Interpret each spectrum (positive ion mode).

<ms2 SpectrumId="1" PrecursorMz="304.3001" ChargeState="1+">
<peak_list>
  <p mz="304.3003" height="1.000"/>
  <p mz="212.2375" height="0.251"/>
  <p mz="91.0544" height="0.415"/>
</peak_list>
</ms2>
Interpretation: Composition C21H38N+; not identified further. Likely class: Benzene and substituted derivatives. Retention time: 587 s.
Peak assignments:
304.3003 C21H38N+ (precursor)
212.2375 C14H30N+
91.0544 C7H7+

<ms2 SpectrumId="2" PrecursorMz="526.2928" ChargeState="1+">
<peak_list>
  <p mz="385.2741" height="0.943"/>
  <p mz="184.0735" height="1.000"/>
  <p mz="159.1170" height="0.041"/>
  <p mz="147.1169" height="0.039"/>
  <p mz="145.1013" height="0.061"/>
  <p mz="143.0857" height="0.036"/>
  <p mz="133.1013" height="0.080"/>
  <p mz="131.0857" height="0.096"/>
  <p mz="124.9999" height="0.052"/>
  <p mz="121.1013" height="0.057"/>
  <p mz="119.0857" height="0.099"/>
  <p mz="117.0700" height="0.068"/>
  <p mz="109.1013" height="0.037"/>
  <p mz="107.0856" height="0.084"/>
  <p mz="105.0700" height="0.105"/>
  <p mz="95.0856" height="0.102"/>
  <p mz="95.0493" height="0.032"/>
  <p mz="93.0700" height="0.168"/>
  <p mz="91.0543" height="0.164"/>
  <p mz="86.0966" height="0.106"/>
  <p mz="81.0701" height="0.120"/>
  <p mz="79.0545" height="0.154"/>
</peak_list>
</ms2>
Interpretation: Composition C27H45NO7P+; not identified further. Likely class: Glycerophospholipids. Retention time: 587 s.
Peak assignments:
385.2741 C25H37O3+
184.0735 C5H15NO4P+
159.1170 C12H15+
145.1013 C11H13+
133.1013 C10H13+
131.0857 C10H11+
124.9999 C2H6O4P+
121.1013 C9H13+
119.0857 C9H11+
117.0700 C9H9+
107.0856 C8H11+
105.0700 C8H9+
95.0856 C7H11+
93.0700 C7H9+
91.0543 C7H7+
86.0966 C5H12N+
81.0701 C6H9+
79.0545 C6H7+

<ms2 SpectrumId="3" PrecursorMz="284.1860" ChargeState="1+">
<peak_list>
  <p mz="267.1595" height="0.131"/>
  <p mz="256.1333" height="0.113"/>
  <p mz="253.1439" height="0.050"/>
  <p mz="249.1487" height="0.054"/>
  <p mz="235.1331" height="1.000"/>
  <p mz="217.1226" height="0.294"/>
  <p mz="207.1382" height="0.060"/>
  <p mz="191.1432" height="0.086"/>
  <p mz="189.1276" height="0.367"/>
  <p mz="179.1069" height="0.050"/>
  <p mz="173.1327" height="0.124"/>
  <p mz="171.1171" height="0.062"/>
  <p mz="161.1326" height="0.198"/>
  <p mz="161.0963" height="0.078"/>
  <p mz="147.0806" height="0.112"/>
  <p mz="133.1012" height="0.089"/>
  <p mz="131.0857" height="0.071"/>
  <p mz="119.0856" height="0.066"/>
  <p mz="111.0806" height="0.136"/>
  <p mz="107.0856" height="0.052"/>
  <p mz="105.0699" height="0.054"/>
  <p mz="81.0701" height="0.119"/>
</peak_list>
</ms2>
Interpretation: Composition C15H26NO4+; not identified further. Retention time: 592 s.
Peak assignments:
267.1595 C15H23O4+
253.1439 C14H21O4+
249.1487 C15H21O3+
235.1331 C14H19O3+
217.1226 C14H17O2+
207.1382 C13H19O2+
191.1432 C13H19O+
189.1276 C13H17O+
179.1069 C11H15O2+
173.1327 C13H17+
171.1171 C13H15+
161.1326 C12H17+
147.0806 C10H11O+
133.1012 C10H13+
131.0857 C10H11+
119.0856 C9H11+
111.0806 C7H11O+
107.0856 C8H11+
105.0699 C8H9+
81.0701 C6H9+

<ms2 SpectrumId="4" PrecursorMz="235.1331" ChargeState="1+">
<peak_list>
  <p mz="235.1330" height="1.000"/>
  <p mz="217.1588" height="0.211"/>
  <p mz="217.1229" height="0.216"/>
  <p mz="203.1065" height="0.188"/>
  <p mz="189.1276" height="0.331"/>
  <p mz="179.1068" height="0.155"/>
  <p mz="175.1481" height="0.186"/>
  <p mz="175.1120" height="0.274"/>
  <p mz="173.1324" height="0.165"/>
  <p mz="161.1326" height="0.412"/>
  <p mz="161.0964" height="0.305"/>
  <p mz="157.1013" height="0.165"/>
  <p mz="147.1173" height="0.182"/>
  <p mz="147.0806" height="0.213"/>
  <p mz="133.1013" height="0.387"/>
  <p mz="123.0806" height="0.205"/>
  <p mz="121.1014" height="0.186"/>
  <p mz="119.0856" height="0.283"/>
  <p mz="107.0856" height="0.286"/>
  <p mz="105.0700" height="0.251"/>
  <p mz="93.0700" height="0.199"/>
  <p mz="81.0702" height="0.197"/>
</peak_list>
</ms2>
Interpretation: Composition C14H19O3+; not identified further. Co-elutes with scan 3, which gives this ion as a fragment: possibly formed in the source. Retention time: 592 s.
Peak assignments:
235.1330 C14H19O3+ (precursor)
217.1229 C14H17O2+
203.1065 C13H15O2+
189.1276 C13H17O+
179.1068 C11H15O2+
175.1120 C12H15O+
173.1324 C13H17+
161.1326 C12H17+
161.0964 C11H13O+
157.1013 C12H13+
147.1173 C11H15+
147.0806 C10H11O+
133.1013 C10H13+
123.0806 C8H11O+
121.1014 C9H13+
119.0856 C9H11+
107.0856 C8H11+
105.0700 C8H9+
93.0700 C7H9+
81.0702 C6H9+

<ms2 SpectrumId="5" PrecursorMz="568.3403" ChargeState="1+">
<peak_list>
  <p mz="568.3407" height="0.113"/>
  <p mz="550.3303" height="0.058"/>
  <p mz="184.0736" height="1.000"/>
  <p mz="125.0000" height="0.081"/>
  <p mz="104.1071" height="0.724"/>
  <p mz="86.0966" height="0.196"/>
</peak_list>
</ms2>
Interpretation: lysophosphatidylcholine; LPC 22:6; C30H50NO7P; [M+H]+. Retention time: 593 s.
Peak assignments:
568.3407 C30H51NO7P+ (precursor)
550.3303 C30H49NO6P+
184.0736 C5H15NO4P+
125.0000 C2H6O4P+
104.1071 C5H14NO+
86.0966 C5H12N+

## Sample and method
Source given for the study: Ocean Environmental Samples
Instrument: Q Exactive
Method: Q Exactive LC-MS
Dataset: 220420 PlumesBlooms EnvMetabOrbi
MassIVE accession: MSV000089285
